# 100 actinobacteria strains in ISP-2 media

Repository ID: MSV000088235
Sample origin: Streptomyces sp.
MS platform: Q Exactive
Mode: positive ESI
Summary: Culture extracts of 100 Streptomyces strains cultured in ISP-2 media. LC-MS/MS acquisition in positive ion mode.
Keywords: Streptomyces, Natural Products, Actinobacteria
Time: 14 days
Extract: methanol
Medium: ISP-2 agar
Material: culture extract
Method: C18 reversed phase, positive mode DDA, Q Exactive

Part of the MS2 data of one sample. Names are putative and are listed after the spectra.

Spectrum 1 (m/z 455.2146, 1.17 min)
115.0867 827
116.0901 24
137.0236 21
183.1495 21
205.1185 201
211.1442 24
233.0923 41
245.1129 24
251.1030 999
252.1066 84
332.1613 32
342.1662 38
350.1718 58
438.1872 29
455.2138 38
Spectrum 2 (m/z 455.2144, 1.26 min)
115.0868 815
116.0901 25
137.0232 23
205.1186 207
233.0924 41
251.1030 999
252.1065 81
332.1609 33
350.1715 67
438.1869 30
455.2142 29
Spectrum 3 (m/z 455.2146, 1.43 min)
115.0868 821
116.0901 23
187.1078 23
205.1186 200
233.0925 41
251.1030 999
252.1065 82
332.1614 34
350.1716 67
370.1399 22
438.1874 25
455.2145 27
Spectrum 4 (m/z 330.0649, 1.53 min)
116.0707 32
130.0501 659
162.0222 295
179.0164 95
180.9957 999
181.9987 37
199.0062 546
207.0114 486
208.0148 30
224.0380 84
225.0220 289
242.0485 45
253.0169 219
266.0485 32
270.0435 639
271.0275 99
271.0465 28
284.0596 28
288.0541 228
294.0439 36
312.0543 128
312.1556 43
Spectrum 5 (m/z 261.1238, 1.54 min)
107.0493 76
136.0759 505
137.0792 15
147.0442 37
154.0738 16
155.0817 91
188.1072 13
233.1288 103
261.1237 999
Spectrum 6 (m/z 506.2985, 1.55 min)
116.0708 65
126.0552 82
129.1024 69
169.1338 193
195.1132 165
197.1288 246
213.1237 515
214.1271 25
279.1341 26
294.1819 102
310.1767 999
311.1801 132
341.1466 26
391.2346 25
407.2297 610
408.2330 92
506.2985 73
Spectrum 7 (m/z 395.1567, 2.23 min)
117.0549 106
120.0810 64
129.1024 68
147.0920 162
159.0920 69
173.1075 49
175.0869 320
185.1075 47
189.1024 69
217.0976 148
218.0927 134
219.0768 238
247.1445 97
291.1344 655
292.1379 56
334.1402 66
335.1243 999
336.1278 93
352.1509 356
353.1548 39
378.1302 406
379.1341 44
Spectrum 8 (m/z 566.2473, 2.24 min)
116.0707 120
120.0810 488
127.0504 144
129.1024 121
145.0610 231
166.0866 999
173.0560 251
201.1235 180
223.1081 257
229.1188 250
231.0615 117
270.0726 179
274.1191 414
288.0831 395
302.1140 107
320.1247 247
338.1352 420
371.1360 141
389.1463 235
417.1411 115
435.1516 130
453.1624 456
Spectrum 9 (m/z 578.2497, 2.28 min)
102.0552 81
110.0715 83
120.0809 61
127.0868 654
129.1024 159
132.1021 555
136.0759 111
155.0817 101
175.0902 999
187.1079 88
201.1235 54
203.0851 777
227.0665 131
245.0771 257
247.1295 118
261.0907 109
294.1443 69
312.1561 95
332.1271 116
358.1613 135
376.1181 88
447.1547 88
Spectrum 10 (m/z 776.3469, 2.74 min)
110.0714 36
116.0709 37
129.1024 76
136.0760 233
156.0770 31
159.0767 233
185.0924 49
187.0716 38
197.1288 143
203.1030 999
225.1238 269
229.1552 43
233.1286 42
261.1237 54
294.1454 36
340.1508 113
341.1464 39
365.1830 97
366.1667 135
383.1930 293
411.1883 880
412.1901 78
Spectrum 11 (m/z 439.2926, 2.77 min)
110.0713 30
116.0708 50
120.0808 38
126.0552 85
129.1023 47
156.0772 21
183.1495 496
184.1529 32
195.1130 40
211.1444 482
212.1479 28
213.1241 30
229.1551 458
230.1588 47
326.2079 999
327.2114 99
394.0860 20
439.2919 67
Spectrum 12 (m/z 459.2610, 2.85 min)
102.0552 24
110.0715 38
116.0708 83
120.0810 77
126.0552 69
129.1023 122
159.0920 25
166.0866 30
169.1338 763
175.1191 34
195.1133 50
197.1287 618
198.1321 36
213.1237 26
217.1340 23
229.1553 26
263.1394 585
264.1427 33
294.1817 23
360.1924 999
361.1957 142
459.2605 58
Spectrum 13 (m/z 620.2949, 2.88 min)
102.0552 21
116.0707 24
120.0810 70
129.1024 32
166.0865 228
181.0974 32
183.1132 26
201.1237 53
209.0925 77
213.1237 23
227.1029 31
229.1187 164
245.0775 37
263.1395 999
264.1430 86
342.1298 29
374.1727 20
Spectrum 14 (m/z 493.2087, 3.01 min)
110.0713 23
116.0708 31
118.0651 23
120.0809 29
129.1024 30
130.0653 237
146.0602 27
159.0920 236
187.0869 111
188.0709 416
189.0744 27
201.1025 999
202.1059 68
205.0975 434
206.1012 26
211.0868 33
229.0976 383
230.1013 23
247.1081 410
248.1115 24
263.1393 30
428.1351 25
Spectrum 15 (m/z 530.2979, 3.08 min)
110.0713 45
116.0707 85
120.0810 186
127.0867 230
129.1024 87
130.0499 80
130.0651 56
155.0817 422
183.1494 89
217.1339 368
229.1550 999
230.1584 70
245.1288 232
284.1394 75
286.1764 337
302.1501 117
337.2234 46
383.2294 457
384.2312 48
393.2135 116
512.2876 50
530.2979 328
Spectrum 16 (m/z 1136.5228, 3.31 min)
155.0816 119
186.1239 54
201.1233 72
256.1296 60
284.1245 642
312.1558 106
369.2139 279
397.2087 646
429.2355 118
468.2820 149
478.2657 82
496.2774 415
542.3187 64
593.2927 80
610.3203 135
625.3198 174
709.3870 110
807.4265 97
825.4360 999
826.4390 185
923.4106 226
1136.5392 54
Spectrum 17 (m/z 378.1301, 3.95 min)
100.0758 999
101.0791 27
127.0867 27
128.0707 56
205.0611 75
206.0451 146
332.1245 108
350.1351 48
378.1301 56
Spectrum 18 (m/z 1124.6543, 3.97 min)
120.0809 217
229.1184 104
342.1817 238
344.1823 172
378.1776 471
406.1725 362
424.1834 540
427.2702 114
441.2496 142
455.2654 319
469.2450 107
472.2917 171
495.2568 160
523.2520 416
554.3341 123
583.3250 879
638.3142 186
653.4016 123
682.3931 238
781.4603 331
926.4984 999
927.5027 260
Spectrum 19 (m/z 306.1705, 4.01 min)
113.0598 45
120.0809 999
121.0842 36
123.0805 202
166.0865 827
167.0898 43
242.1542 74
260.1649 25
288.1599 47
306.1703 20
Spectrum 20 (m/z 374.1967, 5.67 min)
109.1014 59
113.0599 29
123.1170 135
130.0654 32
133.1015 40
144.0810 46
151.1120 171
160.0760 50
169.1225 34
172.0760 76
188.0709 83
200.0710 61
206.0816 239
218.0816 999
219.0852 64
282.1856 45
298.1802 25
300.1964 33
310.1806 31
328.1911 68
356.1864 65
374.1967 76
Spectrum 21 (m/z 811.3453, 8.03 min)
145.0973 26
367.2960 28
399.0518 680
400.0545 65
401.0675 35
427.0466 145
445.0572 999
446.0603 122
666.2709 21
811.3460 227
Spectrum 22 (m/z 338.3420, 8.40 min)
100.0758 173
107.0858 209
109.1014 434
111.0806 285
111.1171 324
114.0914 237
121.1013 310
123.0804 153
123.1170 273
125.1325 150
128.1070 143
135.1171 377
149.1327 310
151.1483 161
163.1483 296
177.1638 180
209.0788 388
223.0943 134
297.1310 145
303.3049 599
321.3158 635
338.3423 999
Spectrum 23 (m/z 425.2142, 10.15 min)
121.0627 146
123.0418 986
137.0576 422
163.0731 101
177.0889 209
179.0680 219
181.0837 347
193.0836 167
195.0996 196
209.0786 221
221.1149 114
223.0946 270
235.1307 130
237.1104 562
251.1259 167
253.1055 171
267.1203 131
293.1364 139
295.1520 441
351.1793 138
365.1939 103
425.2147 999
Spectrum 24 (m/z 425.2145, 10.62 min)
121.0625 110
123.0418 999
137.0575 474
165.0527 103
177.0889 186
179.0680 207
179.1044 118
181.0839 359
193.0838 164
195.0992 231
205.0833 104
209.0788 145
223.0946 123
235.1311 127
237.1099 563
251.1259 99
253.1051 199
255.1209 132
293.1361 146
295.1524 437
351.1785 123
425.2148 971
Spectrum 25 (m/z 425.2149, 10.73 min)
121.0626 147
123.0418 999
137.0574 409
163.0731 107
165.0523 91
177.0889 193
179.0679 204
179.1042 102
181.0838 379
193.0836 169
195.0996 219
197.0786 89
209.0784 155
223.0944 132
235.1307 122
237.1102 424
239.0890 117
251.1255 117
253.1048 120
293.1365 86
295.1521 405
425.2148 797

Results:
1 (455.2146): Ion C20H31N4O8+, likely [M+H]+ of C20H30N4O8; structure open. Class: Carboxylic acids and derivatives. Estimated probability 0.98.
Candidates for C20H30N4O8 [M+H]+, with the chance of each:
  CC(=O)N(O)CCCCC(NC(=O)C(CCCN)NC(=O)c1cccc(O)c1O)C(=O)O (in silico): 19%
  something else: 81%
Peak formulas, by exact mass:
  455.2138 C20H31N4O8+ precursor
  350.1718 C17H24N3O5+
  251.1030 C12H15N2O4+
  233.0923 C12H13N2O3+
  205.1185 C8H17N2O4+
  115.0867 C5H11N2O+
2 (455.2144): Ion C20H31N4O8+, likely [M+H]+ of C20H30N4O8; structure open. Class: Carboxylic acids and derivatives. Estimated probability 0.98.
Candidates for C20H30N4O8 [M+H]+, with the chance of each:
  CC(=O)N(O)CCCCC(NC(=O)C(CCCN)NC(=O)c1cccc(O)c1O)C(=O)O (in silico): 19%
  something else: 81%
Peak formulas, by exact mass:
  455.2142 C20H31N4O8+ precursor
  350.1715 C17H24N3O5+
  251.1030 C12H15N2O4+
  233.0924 C12H13N2O3+
  205.1186 C8H17N2O4+
  115.0868 C5H11N2O+
3 (455.2146): Ion C20H31N4O8+, likely [M+H]+ of C20H30N4O8; structure open. Class: Carboxylic acids and derivatives. Estimated probability 0.98.
Candidates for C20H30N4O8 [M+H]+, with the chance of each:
  CC(=O)N(O)CCCCC(NC(=O)C(CCCN)NC(=O)c1cccc(O)c1O)C(=O)O (in silico): 19%
  something else: 81%
Peak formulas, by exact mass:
  455.2145 C20H31N4O8+ precursor
  350.1716 C17H24N3O5+
  251.1030 C12H15N2O4+
  233.0925 C12H13N2O3+
  205.1186 C8H17N2O4+
  115.0868 C5H11N2O+
4 (330.0649): Ion C13H16NO7S+, likely [M+H]+ of C13H15NO7S; structure open. Class: Carboxylic acids and derivatives.
Peak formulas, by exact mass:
  312.0543 C13H14NO6S+
  288.0541 C11H14NO6S+
  271.0275 C11H11O6S+
  270.0435 C11H12NO5S+
  253.0169 C11H9O5S+
  242.0485 C10H12NO4S+
  225.0220 C10H9O4S+
  224.0380 C10H10NO3S+
  207.0114 C10H7O3S+
  199.0062 C8H7O4S+
  180.9957 C8H5O3S+
  179.0164 C9H7O2S+
  162.0222 C5H8NO3S+
  130.0501 C5H8NO3+
5 (261.1238): C14H16N2O3, [M+H]+: cyclo(tyrosyl-prolyl) or an isomer (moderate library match). O=C1NC(Cc2ccc(O)cc2)C(=O)N2CCCC12. Class: Organic acids and derivatives > Carboxylic acids and derivatives.
Peak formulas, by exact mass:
  261.1237 C14H17N2O3+ precursor
  233.1288 C13H17N2O2+
  188.1072 C12H14NO+
  155.0817 C7H11N2O2+
  147.0442 C9H7O2+
  136.0759 C8H10NO+
  107.0493 C7H7O+
6 (506.2985): Ion C25H40N5O6+, likely [M+H]+ of C25H39N5O6; structure open. Class: Polypeptides. Estimated probability 0.99.
Candidates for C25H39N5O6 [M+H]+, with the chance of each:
  CC(C)C(N)C(=O)N1CCCC1C(=O)N1CCCC1C(=O)N1CCCC1C(=O)N1CCCC1C(=O)O (in silico): 20%
  something else: 80%
Peak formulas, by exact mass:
  506.2985 C25H40N5O6+ precursor
  407.2297 C20H31N4O5+
  310.1767 C15H24N3O4+
  294.1819 C15H24N3O3+
  213.1237 C10H17N2O3+
  197.1288 C10H17N2O2+
  195.1132 C10H15N2O2+
  169.1338 C9H17N2O+
  129.1024 C6H13N2O+
  126.0552 C6H8NO2+
  116.0708 C5H10NO2+
7 (395.1567): Ion C17H23N4O7+, likely [M+H]+ of C17H22N4O7; structure open.
Candidates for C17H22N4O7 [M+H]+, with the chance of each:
  Cc1cc2nc(C(=O)NC(N)=O)c(=O)n(CC(O)C(O)C(O)CO)c2cc1C (in silico): 11%
  something else: 89%
Peak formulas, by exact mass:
  378.1302 C17H20N3O7+
  352.1509 C16H22N3O6+
  335.1243 C16H19N2O6+
  334.1402 C16H20N3O5+
  291.1344 C15H19N2O4+
  247.1445 C14H19N2O2+
  219.0768 C11H11N2O3+
  218.0927 C11H12N3O2+
  217.0976 C12H13N2O2+
  189.1024 C11H13N2O+
  185.1075 C12H13N2+
  175.0869 C10H11N2O+
  173.1075 C11H13N2+
  159.0920 C10H11N2+
  147.0920 C9H11N2+
  129.1024 C6H13N2O+
  120.0810 C8H10N+
  117.0549 C5H9O3+
8 (566.2473): Ion C25H36N5O10+, likely [M+H]+ of C25H35N5O10; structure open. Class: Polypeptides. Estimated probability 0.99.
Peak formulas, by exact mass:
  453.1624 C19H25N4O9+
  435.1516 C19H23N4O8+
  417.1411 C19H21N4O7+
  371.1360 C18H19N4O5+
  338.1352 C15H20N3O6+
  320.1247 C15H18N3O5+
  302.1140 C15H16N3O4+
  288.0831 C10H14N3O7+
  274.1191 C14H16N3O3+
  270.0726 C10H12N3O6+
  231.0615 C8H11N2O6+
  229.1188 C10H17N2O4+
  223.1081 C11H15N2O3+
  201.1235 C9H17N2O3+
  173.0560 C6H9N2O4+
  166.0866 C9H12NO2+
  145.0610 C5H9N2O3+
  129.1024 C6H13N2O+
  127.0504 C5H7N2O2+
  120.0810 C8H10N+
  116.0707 C5H10NO2+
9 (578.2497): Ion C23H40N5O10S+, likely [M+H]+ of C23H39N5O10S; structure open. Estimated probability 0.95.
Peak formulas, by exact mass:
  447.1547 C17H27N4O8S+
  376.1181 C14H22N3O7S+
  358.1613 C15H24N3O7+
  332.1271 C13H22N3O5S+
  312.1561 C14H22N3O5+
  294.1443 C14H20N3O4+
  247.1295 C10H19N2O5+
  245.0771 C9H13N2O6+
  227.0665 C9H11N2O5+
  201.1235 C9H17N2O3+
  187.1079 C8H15N2O3+
  175.0902 C7H15N2OS+
  155.0817 C7H11N2O2+
  136.0759 C8H10NO+
  132.1021 C6H14NO2+
  129.1024 C6H13N2O+
  127.0868 C6H11N2O+
  120.0809 C8H10N+
  110.0715 C5H8N3+
  102.0552 C4H8NO2+
10 (776.3469): Ion C35H50N7O13+, likely [M+H]+ of C35H49N7O13; structure open. Class: Polypeptides.
Candidates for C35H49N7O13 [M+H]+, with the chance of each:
  CC(C)CC(NC(=O)C1CCC(=O)N1)C(=O)NC(CC(=O)O)C(=O)NC(C)C(=O)NC(Cc1ccc(O)cc1)C(=O)N1CCCC1C(=O)NC(CO)C(=O)O (in silico): 10%
  something else: 90%
Peak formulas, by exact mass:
  365.1830 C17H25N4O5+
  261.1237 C14H17N2O3+
  233.1286 C13H17N2O2+
  229.1552 C11H21N2O3+
  225.1238 C11H17N2O3+
  197.1288 C10H17N2O2+
  185.0924 C8H13N2O3+
  159.0767 C6H11N2O3+
  136.0760 C8H10NO+
  129.1024 C6H13N2O+
11 (439.2926): Ion C22H39N4O5+, likely [M+H]+ of C22H38N4O5; structure open. Class: Polypeptides. Estimated probability 0.99.
Candidates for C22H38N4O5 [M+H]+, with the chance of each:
  CC(C)CC(N)C(=O)N1CCCC1C(=O)N1CCCC1C(=O)NC(CC(C)C)C(=O)O: 9%
  CCC(C)C(N)C(=O)N1CCCC1C(=O)N1CCCC1C(=O)NC(CC(C)C)C(=O)O (in silico): 7%
  CCC(C)C(NC(=O)C1CCCN1C(=O)C1CCCN1C(=O)C(N)CC(C)C)C(=O)O (in silico): 4%
  CCC(C)C(N)C(=O)N1CCCC1C(=O)N1CCCC1C(=O)NC(C(=O)O)C(C)CC (in silico): 4%
  something else: 76%
Peak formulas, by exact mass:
  439.2919 C22H39N4O5+ precursor
  326.2079 C16H28N3O4+
  229.1551 C11H21N2O3+
  211.1444 C11H19N2O2+
  183.1495 C10H19N2O+
  129.1023 C6H13N2O+
  126.0552 C6H8NO2+
  116.0708 C5H10NO2+
12 (459.2610): Ion C24H35N4O5+, likely [M+H]+ of C24H34N4O5; structure open. Class: Polypeptides. Estimated probability 0.97.
Candidates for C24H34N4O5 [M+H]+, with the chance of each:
  CC(C)C(N)C(=O)N1CCCC1C(=O)N1CCCC1C(=O)NC(Cc1ccccc1)C(=O)O (in silico): 23%
  something else: 77%
Peak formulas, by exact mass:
  459.2605 C24H35N4O5+ precursor
  360.1924 C19H26N3O4+
  263.1394 C14H19N2O3+
  197.1287 C10H17N2O2+
  195.1133 C10H15N2O2+
  169.1338 C9H17N2O+
  129.1023 C6H13N2O+
  126.0552 C6H8NO2+
  120.0810 C8H10N+
  116.0708 C5H10NO2+
13 (620.2949): Ion formula C29H42N5O10+; adduct and structure open. Estimated probability 1.00.
Peak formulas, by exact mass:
  263.1395 C14H19N2O3+
  229.1187 C10H17N2O4+
  209.0925 C10H13N2O3+
  201.1237 C9H17N2O3+
  166.0865 C9H12NO2+
  120.0810 C8H10N+
14 (493.2087): Ion formula C26H29N4O6+; adduct and structure open. Class: Carboxylic acids and derivatives. Estimated probability 0.98.
Peak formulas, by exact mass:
  247.1081 C13H15N2O3+
  229.0976 C13H13N2O2+
  205.0975 C11H13N2O2+
  201.1025 C12H13N2O+
  188.0709 C11H10NO2+
  187.0869 C11H11N2O+
  159.0920 C10H11N2+
  130.0653 C9H8N+
15 (530.2979): Ion C27H40N5O6+, likely [M+H]+ of C27H39N5O6; structure open. Class: Polypeptides. Estimated probability 0.99.
Candidates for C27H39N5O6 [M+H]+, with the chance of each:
  CCC(C)C(NC(=O)C1CCCN1C(=O)CNC(=O)C1CCCN1C(=O)C(N)Cc1ccccc1)C(=O)O: 30%
  CC(C)CC(NC(=O)C1CCCN1C(=O)CNC(=O)C1CCCN1C(=O)C(N)Cc1ccccc1)C(=O)O (in silico): 7%
  something else: 63%
Peak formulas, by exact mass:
  530.2979 C27H40N5O6+ precursor
  512.2876 C27H38N5O5+
  393.2135 C19H29N4O5+
  383.2294 C18H31N4O5+
  337.2234 C17H29N4O3+
  302.1501 C16H20N3O3+
  286.1764 C13H24N3O4+
  284.1394 C16H18N3O2+
  245.1288 C14H17N2O2+
  229.1550 C11H21N2O3+
  217.1339 C13H17N2O+
  183.1494 C10H19N2O+
  155.0817 C7H11N2O2+
  130.0651 C9H8N+
  130.0499 C5H8NO3+
  129.1024 C6H13N2O+
  127.0867 C6H11N2O+
  120.0810 C8H10N+
  116.0707 C5H10NO2+
  110.0713 C5H8N3+
16 (1136.5228): Unassigned.
17 (378.1301): Formula C17H19N3O7 ([M+H]+), rings plus double bonds: 10. No structure assigned.
Peak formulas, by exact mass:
  378.1301 C17H20N3O7+ precursor
  350.1351 C16H20N3O6+
  332.1245 C16H18N3O5+
  206.0451 C10H8NO4+
  205.0611 C10H9N2O3+
  128.0707 C6H10NO2+
  100.0758 C5H10NO+
18 (1124.6543): Unknown.
19 (306.1705): Level 3: related to the [M+H]+ ion of 3-hydroxydecanoyl phenylalanine, CCCCCCCC(O)CC(=O)NC(Cc1ccccc1)C(=O)O, with -C2H6 (-30.0470 Da). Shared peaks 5, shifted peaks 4. So [M+H]+ of C17H23NO4. The formula is firmer than the structure.
Peak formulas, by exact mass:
  306.1703 C17H24NO4+ precursor
  288.1599 C17H22NO3+
  260.1649 C16H22NO2+
  242.1542 C16H20NO+
  166.0865 C9H12NO2+
  123.0805 C8H11O+
  120.0809 C8H10N+
20 (374.1967): Ion C21H28NO5+, likely [M+H]+ of C21H27NO5; structure open.
Peak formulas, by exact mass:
  374.1967 C21H28NO5+ precursor
  356.1864 C21H26NO4+
  328.1911 C20H26NO3+
  282.1856 C19H24NO+
  218.0816 C12H12NO3+
  206.0816 C11H12NO3+
  200.0710 C12H10NO2+
  188.0709 C11H10NO2+
  172.0760 C11H10NO+
  160.0760 C10H10NO+
  151.1120 C10H15O+
  144.0810 C10H10N+
  123.1170 C9H15+
  109.1014 C8H13+
21 (811.3453): Unassigned.
22 (338.3420): [M+H]+ of C22H43NO. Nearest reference: FA 22:1 amide; the fit is partial. Compound class: fatty acid amide.
Peak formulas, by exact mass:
  338.3423 C22H44NO+ precursor
  321.3158 C22H41O+
  303.3049 C22H39+
  177.1638 C13H21+
  163.1483 C12H19+
  149.1327 C11H17+
  135.1171 C10H15+
  128.1070 C7H14NO+
  123.1170 C9H15+
  121.1013 C9H13+
  114.0914 C6H12NO+
  111.1171 C8H15+
  109.1014 C8H13+
  107.0858 C8H11+
  100.0758 C5H10NO+
23 (425.2142): Ion C20H34NaO8+, likely [M+Na]+ of C20H34O8; structure open.
Peak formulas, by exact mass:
  425.2147 C20H34NaO8+ precursor
  365.1939 C18H30NaO6+
  295.1520 C14H24NaO5+
  293.1364 C14H22NaO5+
  267.1203 C12H20NaO5+
  253.1055 C11H18NaO5+
  251.1259 C12H20NaO4+
  237.1104 C11H18NaO4+
  235.1307 C12H20NaO3+
  223.0946 C10H16NaO4+
  221.1149 C11H18NaO3+
  209.0786 C9H14NaO4+
  195.0996 C9H16NaO3+
  193.0836 C9H14NaO3+
  181.0837 C8H14NaO3+
  179.0680 C8H12NaO3+
  177.0889 C9H14NaO2+
  163.0731 C8H12NaO2+
  137.0576 C6H10NaO2+
  123.0418 C5H8NaO2+
  121.0627 C6H10NaO+
24 (425.2145): Ion C20H34NaO8+, likely [M+Na]+ of C20H34O8; structure open.
Peak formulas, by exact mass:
  425.2148 C20H34NaO8+ precursor
  293.1361 C14H22NaO5+
  255.1209 C11H20NaO5+
  253.1051 C11H18NaO5+
  251.1259 C12H20NaO4+
  237.1099 C11H18NaO4+
  235.1311 C12H20NaO3+
  223.0946 C10H16NaO4+
  209.0788 C9H14NaO4+
  205.0833 C10H14NaO3+
  195.0992 C9H16NaO3+
  193.0838 C9H14NaO3+
  181.0839 C8H14NaO3+
  179.1044 C9H16NaO2+
  179.0680 C8H12NaO3+
  177.0889 C9H14NaO2+
  165.0527 C7H10NaO3+
  137.0575 C6H10NaO2+
  123.0418 C5H8NaO2+
  121.0625 C6H10NaO+
25 (425.2149): Ion C20H34NaO8+, likely [M+Na]+ of C20H34O8; structure open. Estimated probability 0.91.
Peak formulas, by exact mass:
  425.2148 C20H34NaO8+ precursor
  295.1521 C14H24NaO5+
  293.1365 C14H22NaO5+
  253.1048 C11H18NaO5+
  251.1255 C12H20NaO4+
  239.0890 C10H16NaO5+
  237.1102 C11H18NaO4+
  235.1307 C12H20NaO3+
  223.0944 C10H16NaO4+
  209.0784 C9H14NaO4+
  197.0786 C8H14NaO4+
  195.0996 C9H16NaO3+
  193.0836 C9H14NaO3+
  181.0838 C8H14NaO3+
  179.1042 C9H16NaO2+
  179.0679 C8H12NaO3+
  177.0889 C9H14NaO2+
  165.0523 C7H10NaO3+
  163.0731 C8H12NaO2+
  137.0574 C6H10NaO2+
  123.0418 C5H8NaO2+
  121.0626 C6H10NaO+
